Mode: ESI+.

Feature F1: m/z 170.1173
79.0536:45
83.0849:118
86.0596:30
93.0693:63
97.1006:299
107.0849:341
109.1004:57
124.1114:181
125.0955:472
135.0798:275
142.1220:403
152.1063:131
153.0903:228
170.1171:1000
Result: Composition C9H16NO2+; not identified further. RT 219 s.
Assigned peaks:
79.0536 = C6H7+ (C3H9NO2 lost)
83.0849 = C6H11+ (C3H5NO2 lost)
86.0596 = C4H8NO+ (C5H8O lost)
93.0693 = C7H9+ (C2H7NO2 lost)
97.1006 = C7H13+ (C2H3NO2 lost)
107.0849 = C8H11+ (CH5NO2 lost)
109.1004 = C8H13+ (CH3NO2 lost)
124.1114 = C8H14N+ (CH2O2 lost)
125.0955 = C8H13O+ (CH3NO lost)
135.0798 = C9H11O+ (H2O + NH3 lost)
142.1220 = C8H16NO+ (CO lost)
152.1063 = C9H14NO+ (H2O lost)
153.0903 = C9H13O2+ (NH3 lost)
170.1171 = precursor

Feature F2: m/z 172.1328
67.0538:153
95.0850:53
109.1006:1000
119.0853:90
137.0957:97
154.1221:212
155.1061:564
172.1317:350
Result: Composition C9H18NO2+; not identified further. Likely class: Lactones. RT 223 s.
Assigned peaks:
67.0538 = C5H7+ (C4H11NO2 lost)
95.0850 = C7H11+ (C2H7NO2 lost)
109.1006 = C8H13+ (CH5NO2 lost)
119.0853 = C9H11+ (2 H2O + NH3 lost)
137.0957 = C9H13O+ (H2O + NH3 lost)
154.1221 = C9H16NO+ (H2O lost)
155.1061 = C9H15O2+ (NH3 lost)
172.1317 = precursor

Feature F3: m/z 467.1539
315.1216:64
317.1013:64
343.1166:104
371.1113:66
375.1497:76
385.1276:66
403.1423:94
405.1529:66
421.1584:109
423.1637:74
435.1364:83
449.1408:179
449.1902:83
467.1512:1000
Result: Composition C22H27O11+; not identified further. Likely class: Prenol lipids. RT 240 s.
Candidates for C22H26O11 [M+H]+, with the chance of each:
CC(=O)OC1C(=O)OC2CC3C(C)=CC(=O)C(O)C3(C)C3C4(O)OCC23C1(O)C1(CO1)C4O, p=0.20
CC1=CC(=O)C(O)C2(C)C1CC1OC(=O)C(OC(=O)C(=O)O)C3C(C)C(O)C4(O)OCC13C42, p=0.12
none of these, p=0.68
Assigned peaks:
315.1216 = C18H19O5+ (C4H8O6 lost)
317.1013 = C17H17O6+ (C5H10O5 lost)
343.1166 = C19H19O6+ (C3H8O5 lost)
371.1113 = C20H19O7+ (C2H8O4 lost)
385.1276 = C21H21O7+ (CH6O4 lost)
405.1529 = C21H25O8+ (CH2O3 lost)
423.1637 = C21H27O9+ (CO2 lost)
449.1408 = C22H25O10+ (H2O lost)
467.1512 = precursor

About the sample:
Source given for the study: environmental samples
Acquired on: Q Exactive
Setting: GOSHIP cruise, Pacific, deep water (>500 m)
Material: deep seawater dissolved organic matter
Data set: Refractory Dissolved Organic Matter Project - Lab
Tags: dissolved organic matter
Accession: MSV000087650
